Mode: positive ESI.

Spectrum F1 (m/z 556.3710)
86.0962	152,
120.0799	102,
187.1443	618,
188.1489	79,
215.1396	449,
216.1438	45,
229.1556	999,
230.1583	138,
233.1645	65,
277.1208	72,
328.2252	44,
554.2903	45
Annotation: Ion C27H50N5O7+, likely [M+H]+ of C27H49N5O7; structure open. (p = 0.97). Retention 4.4 min.
Fragment ions: 86.0962 C5H12N+ | 120.0799 C8H10N+ | 187.1443 C9H19N2O2+ | 215.1396 C10H19N2O3+ | 229.1556 C14H19N3+• | 233.1645 C14H21N2O+ | 277.1208 C19H17O2+

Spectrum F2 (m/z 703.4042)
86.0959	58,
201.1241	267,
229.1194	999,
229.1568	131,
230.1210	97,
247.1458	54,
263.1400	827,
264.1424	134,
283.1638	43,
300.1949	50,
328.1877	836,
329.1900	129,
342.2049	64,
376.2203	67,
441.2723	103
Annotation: Ion C35H55N6O9+, likely [M+H]+ of C35H54N6O9; structure open. (p = 0.98). Retention 4.7 min.
Fragment ions: 86.0959 C5H12N+ | 201.1241 C9H17N2O3+ | 229.1194 C11H13N6+ | 229.1568 C14H19N3+• | 263.1400 C14H19N2O3+ | 283.1638 C14H23N2O4+ | 300.1949 C19H26NO2+ | 342.2049 C21H28NO3+

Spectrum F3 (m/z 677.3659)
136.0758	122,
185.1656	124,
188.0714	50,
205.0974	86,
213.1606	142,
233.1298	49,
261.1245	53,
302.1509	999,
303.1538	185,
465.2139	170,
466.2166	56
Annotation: Ion C36H49N6O7+, likely [M+H]+ of C36H48N6O7; structure open. (p = 0.97). Retention 4.4 min.
Candidates for C36H48N6O7 [M+H]+, with the chance of each: 0.20 CCC(C)C(N)C(=O)NC(C(=O)NC(Cc1ccc(O)cc1)C(=O)N1CCCC1C(=O)NC(Cc1c[nH]c2ccccc12)C(=O)O)C(C)C | 0.13 CCC(C)C(NC(=O)C(N)C(C)C)C(=O)NC(Cc1ccc(O)cc1)C(=O)N1CCCC1C(=O)NC(Cc1c[nH]c2ccccc12)C(=O)O (in silico) | 0.67 not listed
Fragment ions: 136.0758 C8H10NO+ | 205.0974 C11H13N2O2+ | 465.2139 C25H29N4O5+

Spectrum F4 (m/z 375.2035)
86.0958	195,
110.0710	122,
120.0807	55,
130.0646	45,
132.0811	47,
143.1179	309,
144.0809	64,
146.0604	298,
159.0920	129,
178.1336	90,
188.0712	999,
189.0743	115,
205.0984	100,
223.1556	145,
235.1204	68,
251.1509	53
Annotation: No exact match. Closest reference: Val-trp, CC(C)C(N)C(=O)NC(Cc1c[nH]c2ccccc12)C(=O)O ([M+H]+ 304.1656), shifted by +71.0371 (+C3H5NO). That gives C19H26N4O4 ([M+H]+). The link is tentative. Retention 4.1 min.
Fragment ions: 86.0958 C5H12N+ | 110.0710 C5H8N3+ | 120.0807 C8H10N+ | 130.0646 C9H8N+ | 132.0811 C9H10N+ | 143.1179 C7H15N2O+ | 144.0809 C10H10N+ | 146.0604 C9H8NO+ | 159.0920 C10H11N2+ | 188.0712 C11H10NO2+

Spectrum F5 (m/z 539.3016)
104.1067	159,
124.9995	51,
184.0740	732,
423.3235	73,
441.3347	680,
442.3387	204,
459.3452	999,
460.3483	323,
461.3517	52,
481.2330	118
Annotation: No annotation. Retention 6.0 min.

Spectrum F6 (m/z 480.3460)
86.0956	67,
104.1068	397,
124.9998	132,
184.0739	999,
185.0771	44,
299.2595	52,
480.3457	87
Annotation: Ion C24H51NO6P+, likely [M+H]+ of C24H50NO6P; structure open. (p = 0.97). Retention 6.3 min.
Fragment ions: 86.0956 C5H12N+ | 104.1068 C5H14NO+ | 124.9998 C2H6O4P+ | 184.0739 C5H15NO4P+ | 480.3457 C24H51NO6P+ precursor

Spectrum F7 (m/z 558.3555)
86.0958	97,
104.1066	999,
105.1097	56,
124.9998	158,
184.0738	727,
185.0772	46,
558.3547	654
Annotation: LPC 21:4, C29H52NO7P, [M+H]+; lysophosphatidylcholine by its class-specific fragments. Double-bond position and branching are not determined. Retention 6.0 min.
Fragment ions: 86.0958 C5H12N+ | 104.1066 C5H14NO+ | 124.9998 C2H6O4P+ | 184.0738 C5H15NO4P+ | 558.3547 C29H53NO7P+ precursor

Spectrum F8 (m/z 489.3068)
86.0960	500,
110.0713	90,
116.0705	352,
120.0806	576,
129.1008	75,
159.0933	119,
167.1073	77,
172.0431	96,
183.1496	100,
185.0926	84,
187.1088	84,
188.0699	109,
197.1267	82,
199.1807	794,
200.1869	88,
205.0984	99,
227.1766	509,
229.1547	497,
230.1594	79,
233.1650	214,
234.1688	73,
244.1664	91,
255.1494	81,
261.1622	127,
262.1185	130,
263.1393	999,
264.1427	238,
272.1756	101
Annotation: Ion C26H41N4O5+, likely [M+H]+ of C26H40N4O5; structure open. (p = 0.95). Retention 4.4 min.
Candidates for C26H40N4O5 [M+H]+, with the chance of each: 0.07 CCC(C)C(NC(=O)C(N)CC(C)C)C(=O)NC(Cc1ccccc1)C(=O)N1CCCC1C(=O)O (in silico) | 0.07 CC(C)CC(N)C(=O)NC(CC(C)C)C(=O)NC(Cc1ccccc1)C(=O)N1CCCC1C(=O)O (in silico) | 0.86 not listed
Fragment ions: 86.0960 C5H12N+ | 110.0713 C5H8N3+ | 116.0705 C5H10NO2+ | 120.0806 C8H10N+ | 183.1496 C10H19N2O+ | 185.0926 C8H13N2O3+ | 188.0699 C11H10NO2+ | 199.1807 C11H23N2O+ | 229.1547 C11H21N2O3+ | 233.1650 C14H21N2O+ | 255.1494 C16H19N2O+ | 261.1622 C20H21+ | 262.1185 C13H16N3O3+ | 263.1393 C14H19N2O3+ | 272.1756 C16H22N3O+

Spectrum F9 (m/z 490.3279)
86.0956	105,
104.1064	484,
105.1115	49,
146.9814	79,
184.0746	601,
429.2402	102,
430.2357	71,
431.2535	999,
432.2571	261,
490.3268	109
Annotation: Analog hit: LPC O-18:0 | [M+Na]+ | delta -42.0470 | -C3H6. So [M+Na]+ of C23H50NO6P. Likely change: C3H6 fewer (shorter chain). Treat the relationship as a lead only. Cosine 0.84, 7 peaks. Retention 6.4 min.
Fragment ions: 86.0956 C5H12N+ | 104.1064 C5H14NO+ | 146.9814 C2H5NaO4P+ | 431.2535 C20H41NaO6P+ (loss of C3H9N) | 490.3268 C23H50NNaO6P+ precursor

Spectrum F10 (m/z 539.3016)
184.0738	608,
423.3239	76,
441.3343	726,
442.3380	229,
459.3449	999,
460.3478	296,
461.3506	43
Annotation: No confident match or formula. Retention 6.0 min.

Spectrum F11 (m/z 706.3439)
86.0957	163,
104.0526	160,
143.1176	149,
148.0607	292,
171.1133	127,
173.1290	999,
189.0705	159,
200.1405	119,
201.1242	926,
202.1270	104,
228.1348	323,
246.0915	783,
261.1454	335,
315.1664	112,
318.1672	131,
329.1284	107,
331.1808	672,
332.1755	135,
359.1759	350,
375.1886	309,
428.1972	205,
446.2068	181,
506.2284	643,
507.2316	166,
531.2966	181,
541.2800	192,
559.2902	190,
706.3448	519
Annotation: Unknown. Retention 3.9 min.

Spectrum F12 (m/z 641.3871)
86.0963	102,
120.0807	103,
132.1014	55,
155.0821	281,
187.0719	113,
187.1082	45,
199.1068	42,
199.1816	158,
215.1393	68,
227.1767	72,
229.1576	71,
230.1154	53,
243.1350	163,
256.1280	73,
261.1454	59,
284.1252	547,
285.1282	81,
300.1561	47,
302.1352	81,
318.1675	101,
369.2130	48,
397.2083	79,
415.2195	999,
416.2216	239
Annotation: Ion C30H53N6O9+, likely [M+H]+ of C30H52N6O9; structure open. (p = 0.93). Retention 4.2 min.
Fragment ions: 86.0963 C5H12N+ | 120.0807 C8H10N+ | 132.1014 C6H14NO2+ | 155.0821 C7H11N2O2+ | 187.1082 C8H15N2O3+ | 199.1068 C9H15N2O3+ | 215.1393 C10H19N2O3+ | 229.1576 C16H21O+ | 243.1350 C12H15N6+ | 256.1280 C11H18N3O4+ | 397.2083 C18H29N4O6+

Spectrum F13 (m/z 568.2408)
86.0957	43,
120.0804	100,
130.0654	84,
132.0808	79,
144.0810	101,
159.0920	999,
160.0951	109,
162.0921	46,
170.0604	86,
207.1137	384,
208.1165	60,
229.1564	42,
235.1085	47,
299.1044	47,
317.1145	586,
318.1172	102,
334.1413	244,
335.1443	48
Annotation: Ion C28H34N5O8+, likely [M+H]+ of C28H33N5O8; structure open. (p = 0.96). Retention 4.1 min.
Candidates for C28H33N5O8 [M+H]+, with the chance of each: 0.20 NC(CO)C(=O)NC(Cc1ccccc1)C(=O)NC(Cc1c[nH]c2ccccc12)C(=O)NC(CCC(=O)O)C(=O)O (in silico) | 0.80 not listed
Fragment ions: 86.0957 C5H12N+ | 120.0804 C8H10N+ | 130.0654 C9H8N+ | 132.0808 C9H10N+ | 144.0810 C10H10N+ | 159.0920 C10H11N2+ | 170.0604 C11H8NO+ | 235.1085 C12H15N2O3+ | 317.1145 C19H15N3O2+•

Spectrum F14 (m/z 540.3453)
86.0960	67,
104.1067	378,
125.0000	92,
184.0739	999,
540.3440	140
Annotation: The ion is C29H51NO6P+. (p = 0.95). Retention 6.3 min.
Fragment ions: 86.0960 C5H12N+ | 104.1067 C5H14NO+ | 125.0000 C2H6O4P+ | 184.0739 C5H15NO4P+ | 540.3440 C29H51NO6P+ precursor

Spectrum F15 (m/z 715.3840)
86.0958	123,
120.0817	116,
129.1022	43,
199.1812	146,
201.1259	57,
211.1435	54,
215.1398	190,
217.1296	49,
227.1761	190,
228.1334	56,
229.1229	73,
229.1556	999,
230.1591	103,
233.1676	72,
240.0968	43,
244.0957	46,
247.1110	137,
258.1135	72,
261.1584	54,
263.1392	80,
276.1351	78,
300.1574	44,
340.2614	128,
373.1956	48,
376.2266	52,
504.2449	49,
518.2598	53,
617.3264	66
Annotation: Unknown. Retention 4.5 min.

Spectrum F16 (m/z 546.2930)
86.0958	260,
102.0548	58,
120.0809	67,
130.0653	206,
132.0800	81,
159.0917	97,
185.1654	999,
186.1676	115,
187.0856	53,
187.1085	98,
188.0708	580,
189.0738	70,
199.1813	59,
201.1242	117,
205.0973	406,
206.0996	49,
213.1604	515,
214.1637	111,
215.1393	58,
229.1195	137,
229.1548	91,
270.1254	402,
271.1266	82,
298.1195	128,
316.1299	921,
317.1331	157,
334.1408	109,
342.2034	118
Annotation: Ion C27H40N5O7+, likely [M+H]+ of C27H39N5O7; structure open. (p = 1.00). Retention 4.2 min.
Candidates for C27H39N5O7 [M+H]+, with the chance of each: 0.07 CC(C)CC(N)C(=O)NC(C(=O)NC(CCC(=O)O)C(=O)NC(Cc1c[nH]c2ccccc12)C(=O)O)C(C)C (in silico) | 0.06 CCC(C)C(N)C(=O)NC(C(=O)NC(CCC(=O)O)C(=O)NC(Cc1c[nH]c2ccccc12)C(=O)O)C(C)C (in silico) | 0.87 not listed
Fragment ions: 86.0958 C5H12N+ | 102.0548 C4H8NO2+ | 120.0809 C8H10N+ | 130.0653 C9H8N+ | 132.0800 C9H10N+ | 159.0917 C10H11N2+ | 185.1654 C10H21N2O+ | 187.0856 C11H11N2O+ | 188.0708 C11H10NO2+ | 205.0973 C11H13N2O2+ | 213.1604 C11H21N2O2+ | 215.1393 C10H19N2O3+ | 229.1195 C13H15N3O+• | 229.1548 C11H21N2O3+ | 270.1254 C17H18O3+•

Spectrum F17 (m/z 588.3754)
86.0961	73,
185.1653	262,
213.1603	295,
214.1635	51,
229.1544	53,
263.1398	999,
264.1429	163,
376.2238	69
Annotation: Ion C31H50N5O6+, likely [M+H]+ of C31H49N5O6; structure open. (p = 0.99). Retention 4.6 min.
Candidates for C31H49N5O6 [M+H]+, with the chance of each: 0.11 CCC(C)C(NC(=O)C(N)C(C)C)C(=O)NC(C(=O)N1CCCC1C(=O)NC(Cc1ccccc1)C(=O)O)C(C)CC (in silico) | 0.89 not listed
Fragment ions: 86.0961 C5H12N+ | 185.1653 C10H21N2O+ | 213.1603 C11H21N2O2+ | 229.1544 C11H21N2O3+ | 263.1398 C14H19N2O3+

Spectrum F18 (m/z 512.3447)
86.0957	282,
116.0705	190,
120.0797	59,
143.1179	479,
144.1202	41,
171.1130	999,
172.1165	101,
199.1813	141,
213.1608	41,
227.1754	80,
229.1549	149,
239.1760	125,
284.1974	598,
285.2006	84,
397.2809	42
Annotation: Ion C25H46N5O6+, likely [M+H]+ of C25H45N5O6; structure open. (p = 0.96). Retention 4.2 min.
Fragment ions: 86.0957 C5H12N+ | 116.0705 C5H10NO2+ | 120.0797 C8H10N+ | 143.1179 C7H15N2O+ | 171.1130 C8H15N2O2+ | 227.1754 C12H23N2O2+ | 229.1549 C11H21N2O3+ | 239.1760 C13H23N2O2+ | 397.2809 C20H37N4O4+

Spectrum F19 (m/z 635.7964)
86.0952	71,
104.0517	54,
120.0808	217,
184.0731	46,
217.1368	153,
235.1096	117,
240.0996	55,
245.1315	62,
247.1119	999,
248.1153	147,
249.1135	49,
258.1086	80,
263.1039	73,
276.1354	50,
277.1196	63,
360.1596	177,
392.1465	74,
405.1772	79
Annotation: No confident match or formula. Retention 4.9 min.

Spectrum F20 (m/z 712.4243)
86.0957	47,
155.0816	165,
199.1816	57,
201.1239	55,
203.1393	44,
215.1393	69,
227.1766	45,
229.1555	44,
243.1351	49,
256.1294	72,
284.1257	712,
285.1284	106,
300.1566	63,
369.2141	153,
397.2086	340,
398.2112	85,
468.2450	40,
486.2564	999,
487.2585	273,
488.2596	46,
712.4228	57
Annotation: Ion C33H58N7O10+, likely [M+H]+ of C33H57N7O10; structure open. Class: Carboxylic acids and derivatives. (p = 0.93). Retention 4.1 min.
Fragment ions: 86.0957 C5H12N+ | 155.0816 C7H11N2O2+ | 201.1239 C9H17N2O3+ | 203.1393 C9H19N2O3+ | 215.1393 C10H19N2O3+ | 229.1555 C11H21N2O3+ | 243.1351 C12H15N6+ | 284.1257 C13H14N7O+ | 300.1566 C14H18N7O+ | 468.2450 C21H34N5O7+ | 486.2564 C21H36N5O8+ | 712.4228 C33H58N7O10+ precursor

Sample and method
Sample origin: Kyphosus hawaiiensis
MS platform: maXis
Preparation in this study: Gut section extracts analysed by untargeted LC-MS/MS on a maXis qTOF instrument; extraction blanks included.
Sample: treatment: wild diet; setting: wild-caught; material: pyloric caeca
Project: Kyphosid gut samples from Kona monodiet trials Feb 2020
